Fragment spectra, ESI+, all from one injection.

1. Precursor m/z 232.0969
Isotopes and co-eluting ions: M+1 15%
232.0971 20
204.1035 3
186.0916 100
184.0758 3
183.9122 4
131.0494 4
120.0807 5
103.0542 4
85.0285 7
Ion formula C13H14NO3+; adduct and structure open. Observed at 5.6 min. CE 32.
Annotated peaks: 85.0285 C4H5O2+ | 103.0542 C8H7+ | 120.0807 C8H10N+ | 131.0494 C9H7O+ | 186.0916 C12H12NO+ loss of CH2O2 | 232.0971 precursor

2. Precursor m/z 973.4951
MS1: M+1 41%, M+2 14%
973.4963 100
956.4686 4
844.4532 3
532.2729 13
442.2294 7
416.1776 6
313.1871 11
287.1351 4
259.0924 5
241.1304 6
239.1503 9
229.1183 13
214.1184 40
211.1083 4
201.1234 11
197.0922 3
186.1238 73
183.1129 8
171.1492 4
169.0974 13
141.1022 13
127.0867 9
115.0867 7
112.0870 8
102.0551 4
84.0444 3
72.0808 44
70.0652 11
C40H69N12O16+; most likely C40H68N12O16 as [M+H]+. No structure assigned. Likely class: Polypeptides. Observed at 5.5 min. CE 32.
Annotated peaks: 70.0652 C4H8N+ | 72.0808 C4H10N+ | 102.0551 C4H8NO2+ | 112.0870 C5H10N3+ | 115.0867 C5H11N2O+ | 127.0867 C6H11N2O+ | 141.1022 C7H13N2O+ | 169.0974 C8H13N2O2+ | 171.1492 C9H19N2O+ | 183.1129 C9H15N2O2+ | 186.1238 C8H16N3O2+ | 197.0922 C9H13N2O3+ | 201.1234 C9H17N2O3+ | 211.1083 C10H15N2O3+ | 214.1184 C9H16N3O3+ | 229.1183 C10H17N2O4+ | 239.1503 C11H19N4O2+ | 241.1304 C10H17N4O3+ | 259.0924 C10H15N2O6+ | 287.1351 C11H19N4O5+ | 844.4532 C35H62N11O13+ | 956.4686 C40H66N11O16+ loss of NH3 | 973.4963 precursor

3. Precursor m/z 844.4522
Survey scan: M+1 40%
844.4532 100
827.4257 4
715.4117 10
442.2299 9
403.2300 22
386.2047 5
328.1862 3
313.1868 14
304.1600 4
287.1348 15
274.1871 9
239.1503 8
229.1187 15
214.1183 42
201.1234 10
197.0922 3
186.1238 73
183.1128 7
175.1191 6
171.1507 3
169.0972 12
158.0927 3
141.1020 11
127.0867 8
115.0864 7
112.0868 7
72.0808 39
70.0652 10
C35H62N11O13+; most likely C35H61N11O13 as [M+H]+. No structure assigned. Observed at 5.6 min. CE 32.
Structure candidates for C35H61N11O13 [M+H]+, most likely first: CC(C)C(NC(=O)C(N)CC(N)=O)C(=O)NC(C(=O)NC(CCC(=O)O)C(=O)NC(C(=O)NC(CCCNC(=N)N)C(=O)NC(CCC(=O)O)C(=O)O)C(C)C)C(C)C (in silico): 0.13 | other: 0.87
Annotated peaks: 70.0652 C4H8N+ | 72.0808 C4H10N+ | 112.0868 C5H10N3+ | 115.0864 C5H11N2O+ | 127.0867 C6H11N2O+ | 141.1020 C7H13N2O+ | 158.0927 C6H12N3O2+ | 169.0972 C8H13N2O2+ | 175.1191 C6H15N4O2+ | 183.1128 C9H15N2O2+ | 186.1238 C8H16N3O2+ | 197.0922 C9H13N2O3+ | 201.1234 C9H17N2O3+ | 214.1183 C9H16N3O3+ | 229.1187 C10H17N2O4+ | 239.1503 C11H19N4O2+ | 274.1871 C11H24N5O3+ | 328.1862 C15H26N3O5+ | 827.4257 C35H59N10O13+ loss of NH3 | 844.4532 precursor

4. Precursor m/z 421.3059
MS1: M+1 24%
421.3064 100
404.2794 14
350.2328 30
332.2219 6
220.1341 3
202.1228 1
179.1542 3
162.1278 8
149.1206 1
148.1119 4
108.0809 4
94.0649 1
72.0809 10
Tentative composition C24H41N2O4+. Observed at 5.7 min. CE 32.
Annotated peaks: 72.0809 C4H10N+ | 108.0809 C7H10N+ | 148.1119 C10H14N+ | 162.1278 C11H16N+ | 179.1542 C11H19N2+ | 220.1341 C13H18NO2+ | 332.2219 C20H30NO3+ loss of C4H11NO | 350.2328 C20H32NO4+ loss of C4H9N | 404.2794 C24H38NO4+ loss of NH3 | 421.3064 precursor

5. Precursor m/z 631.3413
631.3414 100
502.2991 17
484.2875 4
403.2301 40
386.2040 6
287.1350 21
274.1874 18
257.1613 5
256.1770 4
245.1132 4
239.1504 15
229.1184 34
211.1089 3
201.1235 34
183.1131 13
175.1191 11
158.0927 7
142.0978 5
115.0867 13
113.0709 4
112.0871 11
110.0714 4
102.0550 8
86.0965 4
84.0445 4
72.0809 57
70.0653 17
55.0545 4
C26H47N8O10+; most likely C26H46N8O10 as [M+H]+. No structure assigned. Observed at 5.6 min. CE 32.
Structure candidates for C26H46N8O10 [M+H]+, most likely first: CC(C)C(NC(=O)C(N)CCC(=O)O)C(=O)NC(C(=O)NC(CCCNC(=N)N)C(=O)NC(CCC(=O)O)C(=O)O)C(C)C (in silico): 0.11 | other: 0.89
Annotated peaks: 55.0545 C4H7+ | 70.0653 C4H8N+ | 72.0809 C4H10N+ | 84.0445 C4H6NO+ | 86.0965 C5H12N+ | 102.0550 C4H8NO2+ | 110.0714 C5H8N3+ | 112.0871 C5H10N3+ | 113.0709 C5H9N2O+ | 115.0867 C5H11N2O+ | 142.0978 C6H12N3O+ | 158.0927 C6H12N3O2+ | 175.1191 C6H15N4O2+ | 183.1131 C9H15N2O2+ | 201.1235 C9H17N2O3+ | 211.1089 C10H15N2O3+ | 229.1184 C10H17N2O4+ | 239.1504 C11H19N4O2+ | 245.1132 C10H17N2O5+ | 256.1770 C11H22N5O2+ | 257.1613 C11H21N4O3+ | 274.1874 C11H24N5O3+ | 386.2040 C16H28N5O6+ | 502.2991 C21H40N7O7+ | 631.3414 precursor

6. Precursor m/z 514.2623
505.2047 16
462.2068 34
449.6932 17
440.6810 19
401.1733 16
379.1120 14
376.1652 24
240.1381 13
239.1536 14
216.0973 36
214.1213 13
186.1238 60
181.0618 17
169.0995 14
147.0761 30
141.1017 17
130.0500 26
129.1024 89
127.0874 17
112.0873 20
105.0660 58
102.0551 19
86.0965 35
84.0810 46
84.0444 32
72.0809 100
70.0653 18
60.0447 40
Ion formula C21H36N7O8+; adduct and structure open. Another ion of the same compound would help confirm this. Observed at 5.5 min. CE 32.
Annotated peaks: 60.0447 C2H6NO+ | 70.0653 C4H8N+ | 72.0809 C4H10N+ | 84.0444 C4H6NO+ | 84.0810 C5H10N+ | 86.0965 C5H12N+ | 102.0551 C4H8NO2+ | 105.0660 C3H9N2O2+ | 112.0873 C5H10N3+ | 127.0874 C6H11N2O+ | 129.1024 C6H13N2O+ | 130.0500 C5H8NO3+ | 141.1017 C7H13N2O+ | 147.0761 C5H11N2O3+ | 181.0618 C8H9N2O3+ | 186.1238 C8H16N3O2+ | 214.1213 C12H14N4+• | 216.0973 C8H14N3O4+ | 239.1536 C16H19N2+ | 240.1381 C16H18NO+

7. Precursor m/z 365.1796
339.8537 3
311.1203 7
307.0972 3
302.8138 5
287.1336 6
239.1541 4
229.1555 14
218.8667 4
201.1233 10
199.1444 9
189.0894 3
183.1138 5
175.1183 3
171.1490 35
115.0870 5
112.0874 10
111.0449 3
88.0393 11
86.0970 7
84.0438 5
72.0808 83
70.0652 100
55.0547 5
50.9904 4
Ion formula C15H26N4NaO5+; adduct and structure open. Another ion of the same compound would help confirm this. Observed at 5.6 min. CE 32.
Annotated peaks: 55.0547 C4H7+ | 70.0652 C4H8N+ | 72.0808 C4H10N+ | 84.0438 C4H6NO+ | 86.0970 C5H12N+ | 88.0393 C3H6NO2+ | 112.0874 C5H10N3+ | 115.0870 C5H11N2O+ | 171.1490 C9H19N2O+ | 199.1444 C10H19N2O2+ | 201.1233 C9H17N2O3+ | 287.1336 C9H20N4NaO5+ loss of C6H6

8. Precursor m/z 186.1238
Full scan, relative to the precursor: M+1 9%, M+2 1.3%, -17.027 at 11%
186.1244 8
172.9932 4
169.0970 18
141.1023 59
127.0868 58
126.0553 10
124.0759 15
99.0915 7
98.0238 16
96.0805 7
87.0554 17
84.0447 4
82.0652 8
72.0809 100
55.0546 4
Tentative composition C8H16N3O2+. Likely class: Carboxylic acids and derivatives. Observed at 5.6 min. CE 32.
Annotated peaks: 55.0546 C4H7+ | 72.0809 C4H10N+ | 82.0652 C5H8N+ | 84.0447 C4H6NO+ | 87.0554 C3H7N2O+ loss of C5H9NO | 96.0805 C6H10N+ loss of C2H6N2O2 | 98.0238 C4H4NO2+ loss of C4H12N2 | 99.0915 C5H11N2+ loss of C3H5NO2 | 124.0759 C7H10NO+ loss of CH6N2O | 126.0553 C6H8NO2+ loss of C2H8N2 | 127.0868 C6H11N2O+ loss of C2H5NO | 141.1023 C7H13N2O+ loss of CH3NO | 169.0970 C8H13N2O2+ loss of NH3 | 186.1244 precursor

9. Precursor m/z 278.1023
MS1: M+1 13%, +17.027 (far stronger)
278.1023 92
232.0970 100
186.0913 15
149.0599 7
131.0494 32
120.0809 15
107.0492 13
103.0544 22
C14H16NO5+; most likely C14H15NO5 as [M+H]+. No structure assigned. Observed at 5.6 min. CE 32.
Structure candidates, most likely first: O=C(O)C1CCC(=O)N1C(Cc1ccccc1)C(=O)O as [M+H]+ (in silico): 0.17 | 2-[[(1R)-1-carboxy-2-phenylethyl]amino]pentanedioic acid, O=C(O)CCC(NC(Cc1ccccc1)C(=O)O)C(=O)O as [M+H-H2O]+: 0.07 | O=C(O)C1CC(=O)N(C(Cc2ccccc2)C(=O)O)C1 as [M+H]+: 0.05 | CC(=CC(=O)O)C(=O)NC(Cc1ccccc1)C(=O)O as [M+H]+: 0.04 | other: 0.67
Annotated peaks: 103.0544 C8H7+ | 107.0492 C7H7O+ | 120.0809 C8H10N+ | 131.0494 C9H7O+ | 149.0599 C9H9O2+ | 186.0913 C12H12NO+ loss of C2H4O4 | 232.0970 C13H14NO3+ loss of CH2O2 | 278.1023 precursor

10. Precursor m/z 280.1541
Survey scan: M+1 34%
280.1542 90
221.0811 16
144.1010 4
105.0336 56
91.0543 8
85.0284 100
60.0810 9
Ion formula C15H22NO4+; adduct and structure open. Observed at 5.4 min. CE 32.
Structure candidates for C15H21NO4 [M+H]+, most likely first: Phenylacetyl-carnitine, C[N+](C)(C)CC(CC(=O)[O-])OC(=O)Cc1ccccc1: 0.30 | other: 0.70
Annotated peaks: 60.0810 C3H10N+ | 85.0284 C4H5O2+ | 91.0543 C7H7+ | 105.0336 C7H5O+ | 221.0811 C12H13O4+ loss of C3H9N | 280.1542 precursor

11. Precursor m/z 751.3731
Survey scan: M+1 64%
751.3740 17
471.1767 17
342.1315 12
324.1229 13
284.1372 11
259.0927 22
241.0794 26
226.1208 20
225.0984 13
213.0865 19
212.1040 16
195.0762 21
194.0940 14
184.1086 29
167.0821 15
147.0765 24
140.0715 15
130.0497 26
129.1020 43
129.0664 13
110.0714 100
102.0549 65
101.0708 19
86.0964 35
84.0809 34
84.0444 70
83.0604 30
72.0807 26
C41H48FN8O5+ fits the precursor and fragments; [M+H]+ of C41H47FN8O5. Structure not assigned. Observed at 5.4 min. CE 32.
Annotated peaks: 72.0807 C4H10N+ | 83.0604 C4H7N2+ | 84.0444 C4H6NO+ | 84.0809 C5H10N+ | 86.0964 C5H12N+ | 101.0708 C4H9N2O+ | 102.0549 C4H8NO2+ | 110.0714 C5H8N3+ | 129.0664 C5H9N2O2+ | 129.1020 C6H13N2O+ | 130.0497 C5H8NO3+ | 147.0765 C5H11N2O3+ | 194.0940 C6H13FN3O3+ | 195.0762 C9H11N2O3+ | 225.0984 C9H13N4O3+ | 259.0927 C19H12F+ | 284.1372 C8H19FN5O5+ | 751.3740 precursor

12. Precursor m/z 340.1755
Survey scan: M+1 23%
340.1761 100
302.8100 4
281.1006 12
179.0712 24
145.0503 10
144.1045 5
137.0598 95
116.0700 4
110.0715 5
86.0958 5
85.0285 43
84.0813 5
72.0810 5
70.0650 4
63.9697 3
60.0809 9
Ion formula C17H26NO6+; adduct and structure open. Observed at 5.6 min. CE 32.
Annotated peaks: 60.0809 C3H10N+ | 72.0810 C4H10N+ | 84.0813 C5H10N+ | 85.0285 C4H5O2+ | 86.0958 C5H12N+ | 137.0598 C8H9O2+ | 145.0503 C6H9O4+ | 179.0712 C10H11O3+ | 340.1761 precursor

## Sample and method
Instrument: Thermo Q Exactive HF-X Orbitrap
Study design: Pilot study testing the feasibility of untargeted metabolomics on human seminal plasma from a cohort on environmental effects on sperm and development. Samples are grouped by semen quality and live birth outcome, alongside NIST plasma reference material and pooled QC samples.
Run type: pooled QC
Run details: chromatography: Reversed phase; Acquity UPLC HSS T3 C18 (100 x 2.1mm, 1.8um); material: Seminal plasma
Data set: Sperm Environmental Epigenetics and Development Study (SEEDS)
